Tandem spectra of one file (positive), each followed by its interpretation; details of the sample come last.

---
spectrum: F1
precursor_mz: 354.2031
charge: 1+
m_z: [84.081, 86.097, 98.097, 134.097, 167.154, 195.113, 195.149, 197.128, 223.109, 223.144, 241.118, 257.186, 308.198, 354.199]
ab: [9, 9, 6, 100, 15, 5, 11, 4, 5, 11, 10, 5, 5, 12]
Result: Formula C17H27N3O5 ([M+H]+), rings plus double bonds: 6. No structure assigned. tR 236 s.
Peaks:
- 354.199 C17H28N3O5+ (precursor)
- 308.198 C16H26N3O3+ (CH2O2 lost)
- 257.186 C13H25N2O3+ (C4H3NO2 lost)
- 241.118 C11H17N2O4+ (C6H11NO lost)
- 223.144 C12H19N2O2+ (C5H9NO3 lost)
- 223.109 C11H15N2O3+ (C6H13NO2 lost)
- 197.128 C10H17N2O2+ (C7H11NO3 lost)
- 195.149 C11H19N2O+ (C6H9NO4 lost)
- 195.113 C10H15N2O2+ (C7H13NO3 lost)
- 167.154 C10H19N2+ (C7H9NO5 lost)
- 134.097 C9H12N+
- 98.097 C6H12N+
- 86.097 C5H12N+
- 84.081 C5H10N+

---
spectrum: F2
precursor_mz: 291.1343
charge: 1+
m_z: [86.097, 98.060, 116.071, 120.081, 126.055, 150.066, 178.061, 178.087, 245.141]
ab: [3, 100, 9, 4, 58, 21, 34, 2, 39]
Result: Likely formula C15H18N2O4 ([M+H]+, ion C15H19N2O4+). Class: Carboxylic acids and derivatives. tR 236 s.
Peaks:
- 126.055 C6H8NO2+ (C9H11NO2 lost)
- 116.071 C5H10NO2+ (C10H9NO2 lost)
- 98.060 C5H8NO+ (C10H11NO3 lost)
Chance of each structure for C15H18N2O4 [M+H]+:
- O=CN1CCCC1C(=O)NC(Cc1ccccc1)C(=O)O (in silico), p=11%
- O=C(CN1CCCC1=O)NC(Cc1ccccc1)C(=O)O, p=7%
- something else, p=82%

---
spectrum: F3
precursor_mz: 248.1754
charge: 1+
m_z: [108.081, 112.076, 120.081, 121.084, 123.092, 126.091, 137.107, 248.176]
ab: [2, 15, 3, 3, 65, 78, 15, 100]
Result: Composition C14H22N3O+; not identified further. tR 237 s.
Peaks:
- 248.176 C14H22N3O+ (precursor)
- 137.107 C8H13N2+ (C6H9NO lost)
- 126.091 C7H12NO+ (C7H10N2 lost)
- 123.092 C7H11N2+ (C7H11NO lost)
- 112.076 C6H10NO+ (C8H12N2 lost)

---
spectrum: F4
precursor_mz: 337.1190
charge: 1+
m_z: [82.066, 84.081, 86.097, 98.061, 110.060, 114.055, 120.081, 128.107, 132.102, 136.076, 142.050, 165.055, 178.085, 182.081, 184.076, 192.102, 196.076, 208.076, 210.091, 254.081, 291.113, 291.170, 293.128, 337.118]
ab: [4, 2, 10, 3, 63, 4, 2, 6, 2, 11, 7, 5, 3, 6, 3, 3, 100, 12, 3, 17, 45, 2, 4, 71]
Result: Likely formula C19H16N2O4 ([M+H]+, ion C19H17N2O4+). tR 237 s.
Peaks:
- 337.118 C19H17N2O4+ (precursor)
- 293.128 C18H17N2O2+ (CO2 lost)
- 291.113 C18H15N2O2+ (CH2O2 lost)
- 254.081 C15H12NO3+ (C4H5NO lost)
- 208.076 C14H10NO+ (C5H7NO3 lost)
- 196.076 C13H10NO+ (C6H7NO3 lost)
- 182.081 C9H12NO3+ (C10H5NO lost)
- 165.055 C9H9O3+ (C10H8N2O lost)
- 142.050 C6H8NO3+ (C13H9NO lost)
- 136.076 C8H10NO+
- 114.055 C5H8NO2+
- 110.060 C6H8NO+

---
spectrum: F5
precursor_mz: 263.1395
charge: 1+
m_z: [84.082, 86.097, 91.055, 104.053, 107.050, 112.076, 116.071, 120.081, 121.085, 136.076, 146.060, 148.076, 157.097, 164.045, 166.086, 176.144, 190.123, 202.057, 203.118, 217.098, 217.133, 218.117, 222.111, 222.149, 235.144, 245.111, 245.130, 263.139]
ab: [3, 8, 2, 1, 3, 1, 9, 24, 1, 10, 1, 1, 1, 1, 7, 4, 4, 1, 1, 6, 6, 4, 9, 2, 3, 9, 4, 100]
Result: Composition C14H19N2O3+; not identified further. tR 238 s.
Peaks:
- 263.139 C14H19N2O3+ (precursor)
- 245.130 C14H17N2O2+ (H2O lost)
- 235.144 C13H19N2O2+ (CO lost)
- 218.117 C13H16NO2+ (CH3NO lost)
- 217.133 C13H17N2O+ (CH2O2 lost)
- 217.098 C12H13N2O2+ (C2H6O lost)
- 203.118 C12H15N2O+ (C2H4O2 lost)
- 190.123 C12H16NO+ (C2H3NO2 lost)
- 176.144 C12H18N+ (C2HNO3 lost)
- 166.086 C9H12NO2+ (C5H7NO lost)
- 157.097 C7H13N2O2+ (C7H6O lost)
- 148.076 C9H10NO+ (C5H9NO2 lost)
- 146.060 C9H8NO+ (C5H11NO2 lost)
- 136.076 C8H10NO+ (C6H9NO2 lost)
- 120.081 C8H10N+ (C6H9NO3 lost)
- 116.071 C5H10NO2+ (C9H9NO lost)
- 112.076 C6H10NO+ (C8H9NO2 lost)
- 107.050 C7H7O+ (C7H12N2O2 lost)
- 91.055 C7H7+ (C7H12N2O3 lost)
- 86.097 C5H12N+ (C9H7NO3 lost)
- 84.082 C5H10N+ (C9H9NO3 lost)

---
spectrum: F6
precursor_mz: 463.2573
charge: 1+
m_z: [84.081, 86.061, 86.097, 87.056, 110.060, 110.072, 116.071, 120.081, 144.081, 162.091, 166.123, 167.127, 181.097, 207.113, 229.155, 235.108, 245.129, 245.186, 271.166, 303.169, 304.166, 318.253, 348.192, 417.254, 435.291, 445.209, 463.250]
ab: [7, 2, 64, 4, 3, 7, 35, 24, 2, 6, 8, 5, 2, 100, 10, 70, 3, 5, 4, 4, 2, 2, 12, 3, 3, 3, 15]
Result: Likely formula C23H34N4O6 ([M+H]+, ion C23H35N4O6+). Class: Polypeptides. tR 239 s.
Peaks:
- 463.250 C23H35N4O6+ (precursor)
- 348.192 C18H26N3O4+ (C5H9NO2 lost)
- 303.169 C17H23N2O3+ (C6H12N2O3 lost)
- 245.186 C12H25N2O3+
- 235.108 C12H15N2O3+
- 229.155 C11H21N2O3+
- 207.113 C11H15N2O2+
- 166.123 C10H16NO+
- 162.091 C10H12NO+
- 120.081 C8H10N+
- 116.071 C5H10NO2+
- 110.072 C5H8N3+
- 86.097 C5H12N+
- 84.081 C5H10N+
Chance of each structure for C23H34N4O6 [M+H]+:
- CCC(C)C(NC(=O)C(Cc1ccccc1)NC(=O)C(N)CO)C(=O)N1CCCC1C(=O)O (in silico), p=7%
- CC(C)CC(NC(=O)C(Cc1ccccc1)NC(=O)C(N)CO)C(=O)N1CCCC1C(=O)O (in silico), p=7%
- something else, p=86%

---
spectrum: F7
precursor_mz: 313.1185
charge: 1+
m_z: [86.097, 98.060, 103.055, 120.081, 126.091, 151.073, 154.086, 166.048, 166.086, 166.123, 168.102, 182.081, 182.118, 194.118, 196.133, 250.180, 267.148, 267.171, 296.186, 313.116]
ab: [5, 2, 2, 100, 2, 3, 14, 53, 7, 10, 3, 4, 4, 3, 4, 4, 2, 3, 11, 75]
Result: Unassigned. tR 239 s.

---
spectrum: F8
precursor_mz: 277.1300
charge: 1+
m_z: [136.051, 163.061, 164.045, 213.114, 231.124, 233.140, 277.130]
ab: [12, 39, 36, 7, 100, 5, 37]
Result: Likely formula C13H16N4O3 ([M+H]+, ion C13H17N4O3+). Class: Carboxylic acids and derivatives. tR 240 s.
Peaks:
- 277.130 C13H17N4O3+ (precursor)
- 233.140 C12H17N4O+ (CO2 lost)
- 231.124 C12H15N4O+ (CH2O2 lost)
- 213.114 C12H13N4+ (CH2O2 + H2O lost)
- 164.045 C7H6N3O2+ (C6H11NO lost)
- 163.061 C7H7N4O+ (C6H10O2 lost)
- 136.051 C6H6N3O+ (C7H11NO2 lost)
Chance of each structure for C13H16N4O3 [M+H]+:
- CCC(C)C(NC(=O)c1nccn2ccnc12)C(=O)O, p=28%
- CC(C)CC(NC(=O)c1nccn2ccnc12)C(=O)O, p=7%
- something else, p=65%

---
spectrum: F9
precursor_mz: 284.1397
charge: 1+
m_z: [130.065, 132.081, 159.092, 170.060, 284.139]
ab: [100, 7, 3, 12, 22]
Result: cyclo(L-Trp-L-Pro), C16H17N3O2, [M+H]+, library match (level 2). SMILES O=C1NC(Cc2c[nH]c3ccccc23)C(=O)N2CCCC12 Isomers are not excluded. tR 240 s.
Peaks:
- 284.139 C16H18N3O2+ (precursor)
- 170.060 C11H8NO+ (C5H10N2O lost)
- 159.092 C10H11N2+ tryptophan immonium
- 132.081 C9H10N+ (C7H8N2O2 lost)
- 130.065 C9H8N+ indolylmethyl (quinolinium)

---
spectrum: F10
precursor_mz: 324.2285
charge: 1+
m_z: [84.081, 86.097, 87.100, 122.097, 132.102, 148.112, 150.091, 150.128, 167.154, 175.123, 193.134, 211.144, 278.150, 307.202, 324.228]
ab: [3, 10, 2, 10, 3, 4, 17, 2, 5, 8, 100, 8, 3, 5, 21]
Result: Best ion formula, uncertain: C17H30N3O3+. tR 240 s.
Peaks:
- 324.228 C17H30N3O3+ (precursor)
- 307.202 C17H27N2O3+ (NH3 lost)
- 211.144 C11H19N2O2+ (C6H11NO lost)
- 193.134 C11H17N2O+ (C6H13NO2 lost)
- 175.123 C11H15N2+ (C6H15NO3 lost)
- 167.154 C10H19N2+ (C7H11NO3 lost)
- 150.091 C9H12NO+ (C8H18N2O2 lost)
- 122.097 C8H12N+
- 86.097 C5H12N+

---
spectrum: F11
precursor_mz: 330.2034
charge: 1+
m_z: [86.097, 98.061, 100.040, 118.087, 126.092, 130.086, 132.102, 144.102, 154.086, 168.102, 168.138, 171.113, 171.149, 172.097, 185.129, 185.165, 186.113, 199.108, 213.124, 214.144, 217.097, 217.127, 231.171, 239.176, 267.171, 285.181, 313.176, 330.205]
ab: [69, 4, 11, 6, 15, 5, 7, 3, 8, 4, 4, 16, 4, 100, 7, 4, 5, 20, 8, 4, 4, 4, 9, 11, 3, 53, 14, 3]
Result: Level 4: C15H27N3O5 | [M+H]+. tR 241 s.
Peaks:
- 330.205 C15H28N3O5+ (precursor)
- 313.176 C15H25N2O5+ (NH3 lost)
- 285.181 C14H25N2O4+ (CH3NO lost)
- 239.176 C13H23N2O2+ (C2H5NO3 lost)
- 231.171 C11H23N2O3+ (C4H5NO2 lost)
- 217.097 C12H13N2O2+ (C3H15NO3 lost)
- 213.124 C10H17N2O3+ (C5H11NO2 lost)
- 199.108 C9H15N2O3+ (C6H13NO2 lost)
- 186.113 C9H16NO3+ (C6H12N2O2 lost)
- 185.165 C10H21N2O+ (C5H7NO4 lost)
- 185.129 C9H17N2O2+ (C6H11NO3 lost)
- 172.097 C8H14NO3+ (C7H14N2O2 lost)
- 171.149 C9H19N2O+ (C6H9NO4 lost)
- 171.113 C8H15N2O2+ (C7H13NO3 lost)
- 168.138 C10H18NO+ (C5H10N2O4 lost)
- 154.086 C8H12NO2+ (C7H16N2O3 lost)
- 132.102 C6H14NO2+ (C9H14N2O3 lost)
- 130.086 C6H12NO2+
- 126.092 C7H12NO+
- 118.087 C5H12NO2+
- 100.040 C4H6NO2+
- 86.097 C5H12N+

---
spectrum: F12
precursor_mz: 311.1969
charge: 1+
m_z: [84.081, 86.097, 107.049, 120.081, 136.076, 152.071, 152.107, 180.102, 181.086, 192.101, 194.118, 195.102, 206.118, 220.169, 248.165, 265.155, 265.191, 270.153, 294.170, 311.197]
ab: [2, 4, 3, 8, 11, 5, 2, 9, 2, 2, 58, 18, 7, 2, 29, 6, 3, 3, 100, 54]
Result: Composition C16H27N2O4+; not identified further. tR 242 s.
Peaks:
- 311.197 C16H27N2O4+ (precursor)
- 294.170 C16H24NO4+ (NH3 lost)
- 265.155 C14H21N2O3+ (C2H6O lost)
- 248.165 C15H22NO2+ (CH5NO2 lost)
- 206.118 C12H16NO2+ (C4H11NO2 lost)
- 195.102 C11H15O3+ (C5H12N2O lost)
- 194.118 C11H16NO2+ (C5H11NO2 lost)
- 180.102 C10H14NO2+ (C6H13NO2 lost)
- 152.071 C8H10NO2+ (C8H17NO2 lost)
- 136.076 C8H10NO+ (C8H17NO3 lost)
- 120.081 C8H10N+ (C8H17NO4 lost)
- 86.097 C5H12N+

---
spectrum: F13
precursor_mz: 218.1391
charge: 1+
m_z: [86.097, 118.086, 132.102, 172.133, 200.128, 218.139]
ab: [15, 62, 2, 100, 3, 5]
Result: Composition C10H20NO4+; not identified further. Class: Carboxylic acids and derivatives. tR 242 s.
Peaks:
- 218.139 C10H20NO4+ (precursor)
- 172.133 C9H18NO2+ (CH2O2 lost)
- 118.086 C5H12NO2+ (C5H8O2 lost)
- 86.097 C5H12N+ (C5H8O4 lost)

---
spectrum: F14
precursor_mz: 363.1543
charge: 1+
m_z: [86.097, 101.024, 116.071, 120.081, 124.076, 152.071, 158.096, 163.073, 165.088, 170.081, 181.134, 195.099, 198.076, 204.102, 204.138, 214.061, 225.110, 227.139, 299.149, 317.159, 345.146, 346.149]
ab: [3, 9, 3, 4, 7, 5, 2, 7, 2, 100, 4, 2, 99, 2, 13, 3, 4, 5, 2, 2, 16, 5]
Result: Likely formula C18H22N2O6 ([M+H]+, ion C18H23N2O6+). Class: Carboxylic acids and derivatives. tR 243 s.
Peaks:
- 345.146 C18H21N2O5+ (H2O lost)
- 227.139 C11H19N2O3+ (C7H4O3 lost)
- 204.138 C13H18NO+ (C5H5NO5 lost)
- 198.076 C9H12NO4+ (C9H11NO2 lost)
- 170.081 C8H12NO3+ (C10H11NO3 lost)
- 152.071 C8H10NO2+
- 124.076 C7H10NO+
- 120.081 C8H10N+
- 101.024 C4H5O3+
Chance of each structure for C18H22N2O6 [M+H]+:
- O=C(O)CCC(=O)N1CCCC1C(=O)NC(Cc1ccccc1)C(=O)O (in silico), p=19%
- something else, p=81%

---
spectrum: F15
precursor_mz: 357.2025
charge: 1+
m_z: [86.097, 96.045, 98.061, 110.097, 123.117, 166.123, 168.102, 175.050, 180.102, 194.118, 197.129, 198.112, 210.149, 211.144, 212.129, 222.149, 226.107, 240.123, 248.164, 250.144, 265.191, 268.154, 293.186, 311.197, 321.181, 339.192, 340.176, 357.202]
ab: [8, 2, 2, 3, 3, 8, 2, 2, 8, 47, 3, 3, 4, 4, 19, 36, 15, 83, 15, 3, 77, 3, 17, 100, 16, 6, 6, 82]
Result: Likely formula C17H28N2O6 ([M+H]+, ion C17H29N2O6+). tR 245 s.
Peaks:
- 357.202 C17H29N2O6+ (precursor)
- 340.176 C17H26NO6+ (NH3 lost)
- 339.192 C17H27N2O5+ (H2O lost)
- 321.181 C17H25N2O4+ (2 H2O lost)
- 311.197 C16H27N2O4+ (CH2O2 lost)
- 293.186 C16H25N2O3+ (CH2O2 + H2O lost)
- 265.191 C15H25N2O2+ (C2H4O4 lost)
- 248.164 C15H22NO2+ (C2H7NO4 lost)
- 240.123 C12H18NO4+ (C5H11NO2 lost)
- 226.107 C11H16NO4+ (C6H13NO2 lost)
- 222.149 C13H20NO2+ (C4H9NO4 lost)
- 212.129 C11H18NO3+ (C6H11NO3 lost)
- 210.149 C12H20NO2+ (C5H9NO4 lost)
- 194.118 C11H16NO2+ (C6H13NO4 lost)
- 180.102 C10H14NO2+ (C7H15NO4 lost)
- 166.123 C10H16NO+ (C7H13NO5 lost)
- 86.097 C5H12N+

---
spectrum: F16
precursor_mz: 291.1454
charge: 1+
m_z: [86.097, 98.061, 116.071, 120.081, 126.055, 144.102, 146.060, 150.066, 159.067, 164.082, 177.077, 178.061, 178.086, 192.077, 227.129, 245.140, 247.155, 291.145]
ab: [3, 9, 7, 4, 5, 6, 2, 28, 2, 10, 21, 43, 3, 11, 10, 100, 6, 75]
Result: Likely formula C14H18N4O3 ([M+H]+, ion C14H19N4O3+). Class: Carboxylic acids and derivatives. tR 245 s.
Peaks:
- 291.145 C14H19N4O3+ (precursor)
- 247.155 C13H19N4O+ (CO2 lost)
- 245.140 C13H17N4O+ (CH2O2 lost)
- 227.129 C13H15N4+ (CH2O2 + H2O lost)
- 192.077 C9H10N3O2+ (C5H9NO lost)
- 178.061 C8H8N3O2+ (C6H11NO lost)
- 177.077 C8H9N4O+ (C6H10O2 lost)
- 164.082 C8H10N3O+ (C6H9NO2 lost)
- 150.066 C7H8N3O+ (C7H11NO2 lost)
- 144.102 C7H14NO2+ (C7H5N3O lost)
- 126.055 C6H8NO2+ (C8H11N3O lost)
- 116.071 C5H10NO2+ (C9H9N3O lost)
- 98.061 C5H8NO+ (C9H11N3O2 lost)

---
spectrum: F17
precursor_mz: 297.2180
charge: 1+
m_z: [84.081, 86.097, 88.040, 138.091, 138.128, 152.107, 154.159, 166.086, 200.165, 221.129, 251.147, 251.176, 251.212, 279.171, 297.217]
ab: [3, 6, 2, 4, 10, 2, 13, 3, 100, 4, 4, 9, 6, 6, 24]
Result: Likely formula C16H28N2O3 ([M+H]+, ion C16H29N2O3+). Class: Carboxylic acids and derivatives. tR 246 s.
Peaks:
- 297.217 C16H29N2O3+ (precursor)
- 251.212 C15H27N2O+ (CH2O2 lost)
- 251.176 C14H23N2O2+ (C2H6O lost)
- 200.165 C11H22NO2+ (C5H7NO lost)
- 154.159 C10H20N+ (C6H9NO3 lost)
- 138.128 C9H16N+ (C7H13NO3 lost)
- 86.097 C5H12N+

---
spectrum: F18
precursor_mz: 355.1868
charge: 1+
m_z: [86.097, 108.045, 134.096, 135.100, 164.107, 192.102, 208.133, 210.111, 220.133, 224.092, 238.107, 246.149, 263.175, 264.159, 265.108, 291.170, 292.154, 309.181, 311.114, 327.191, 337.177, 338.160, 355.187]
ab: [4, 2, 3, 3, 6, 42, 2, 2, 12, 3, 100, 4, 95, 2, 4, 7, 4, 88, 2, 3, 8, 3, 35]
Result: Likely formula C17H26N2O6 ([M+H]+, ion C17H27N2O6+). Class: Carboxylic acids and derivatives. tR 246 s.
Peaks:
- 355.187 C17H27N2O6+ (precursor)
- 337.177 C17H25N2O5+ (H2O lost)
- 309.181 C16H25N2O4+ (CH2O2 lost)
- 292.154 C16H22NO4+ (CH5NO2 lost)
- 291.170 C16H23N2O3+ (CH2O2 + H2O lost)
- 263.175 C15H23N2O2+ (C2H4O4 lost)
- 246.149 C15H20NO2+ (C2H7NO4 lost)
- 238.107 C12H16NO4+ (C5H11NO2 lost)
- 220.133 C13H18NO2+ (C4H9NO4 lost)
- 192.102 C11H14NO2+ (C6H13NO4 lost)
- 164.107 C10H14NO+ (C7H13NO5 lost)
- 86.097 C5H12N+

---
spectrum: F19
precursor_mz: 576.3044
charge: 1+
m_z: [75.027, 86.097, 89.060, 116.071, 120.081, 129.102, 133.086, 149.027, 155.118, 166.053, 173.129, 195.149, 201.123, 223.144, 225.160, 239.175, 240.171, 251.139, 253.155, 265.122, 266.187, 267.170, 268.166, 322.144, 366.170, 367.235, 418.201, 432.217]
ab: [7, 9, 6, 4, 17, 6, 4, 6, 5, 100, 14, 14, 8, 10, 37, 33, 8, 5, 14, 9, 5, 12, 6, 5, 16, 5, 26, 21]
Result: Composition C28H42N5O8+; not identified further. Another ion of the same compound would help confirm this. tR 247 s.
Peaks:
- 418.201 C26H28NO4+ (C2H14N4O4 lost)
- 367.235 C18H31N4O4+
- 366.170 C22H24NO4+
- 322.144 C20H20NO3+
- 268.166 C13H22N3O3+
- 267.170 C14H23N2O3+
- 266.187 C14H24N3O2+
- 265.122 C18H17O2+
- 253.155 C13H21N2O3+
- 251.139 C13H19N2O3+
- 240.171 C12H22N3O2+
- 239.175 C13H23N2O2+
- 225.160 C12H21N2O2+
- 223.144 C12H19N2O2+
- 201.123 C9H17N2O3+
- 195.149 C11H19N2O+
- 173.129 C8H17N2O2+
- 166.053 C11H6N2+•
- 155.118 C8H15N2O+
- 129.102 C6H13N2O+
- 120.081 C8H10N+
- 116.071 C5H10NO2+
- 86.097 C5H12N+

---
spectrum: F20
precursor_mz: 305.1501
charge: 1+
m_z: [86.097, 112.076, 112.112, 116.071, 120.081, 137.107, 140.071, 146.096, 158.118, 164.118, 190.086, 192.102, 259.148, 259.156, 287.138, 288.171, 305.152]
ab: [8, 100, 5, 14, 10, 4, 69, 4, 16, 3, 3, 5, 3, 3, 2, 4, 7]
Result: Likely formula C16H20N2O4 ([M+H]+, ion C16H21N2O4+). Class: Carboxylic acids and derivatives. tR 248 s.
Peaks:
- 305.152 C16H21N2O4+ (precursor)
- 192.102 C11H14NO2+ (C5H7NO2 lost)
- 158.118 C8H16NO2+ (C8H5NO2 lost)
- 140.071 C7H10NO2+ (C9H11NO2 lost)
- 120.081 C8H10N+ (C8H11NO4 lost)
- 116.071 C5H10NO2+ (C11H11NO2 lost)
- 112.112 C7H14N+ (C9H7NO4 lost)
- 112.076 C6H10NO+ (C10H11NO3 lost)
- 86.097 C5H12N+
Chance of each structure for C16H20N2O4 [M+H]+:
- CC(=O)N1CCCC1C(=O)NC(Cc1ccccc1)C(=O)O, p=28%
- CC(=O)NC(Cc1ccccc1)C(=O)N1CCCC1C(=O)O, p=6%
- something else, p=66%

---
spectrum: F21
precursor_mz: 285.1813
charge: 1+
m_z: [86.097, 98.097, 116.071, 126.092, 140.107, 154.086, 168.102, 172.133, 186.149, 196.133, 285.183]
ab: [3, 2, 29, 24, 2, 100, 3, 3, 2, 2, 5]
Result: Composition C14H25N2O4+; not identified further. tR 248 s.
Peaks:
- 285.183 C14H25N2O4+ (precursor)
- 154.086 C8H12NO2+ (C6H13NO2 lost)
- 126.092 C7H12NO+ (C7H13NO3 lost)
- 116.071 C5H10NO2+ (C9H15NO2 lost)

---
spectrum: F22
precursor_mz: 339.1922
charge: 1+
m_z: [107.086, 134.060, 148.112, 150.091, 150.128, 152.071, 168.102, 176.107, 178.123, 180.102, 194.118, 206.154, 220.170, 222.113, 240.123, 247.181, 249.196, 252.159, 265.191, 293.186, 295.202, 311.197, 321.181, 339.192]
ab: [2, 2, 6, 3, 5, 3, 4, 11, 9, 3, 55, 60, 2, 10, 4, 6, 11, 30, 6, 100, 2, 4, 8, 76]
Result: Likely formula C17H26N2O5 ([M+H]+, ion C17H27N2O5+). Class: Carboxylic acids and derivatives. tR 249 s.
Peaks:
- 339.192 C17H27N2O5+ (precursor)
- 321.181 C17H25N2O4+ (H2O lost)
- 311.197 C16H27N2O4+ (CO lost)
- 293.186 C16H25N2O3+ (CH2O2 lost)
- 265.191 C15H25N2O2+ (C2H2O3 lost)
- 252.159 C14H22NO3+ (C3H5NO2 lost)
- 249.196 C15H25N2O+ (C2H2O4 lost)
- 247.181 C15H23N2O+ (C2H4O4 lost)
- 222.113 C12H16NO3+ (C5H11NO2 lost)
- 206.154 C13H20NO+ (C4H7NO4 lost)
- 194.118 C11H16NO2+ (C6H11NO3 lost)
- 178.123 C11H16NO+ (C6H11NO4 lost)
- 176.107 C11H14NO+ (C6H13NO4 lost)
- 150.128 C10H16N+ (C7H11NO5 lost)
- 148.112 C10H14N+ (C7H13NO5 lost)

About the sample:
Source: Alteromonas
MS platform: Q Exactive
Medium: iron-supplemented medium
Extract: PPL SPE, not acidified
Genotype: wild type
Title: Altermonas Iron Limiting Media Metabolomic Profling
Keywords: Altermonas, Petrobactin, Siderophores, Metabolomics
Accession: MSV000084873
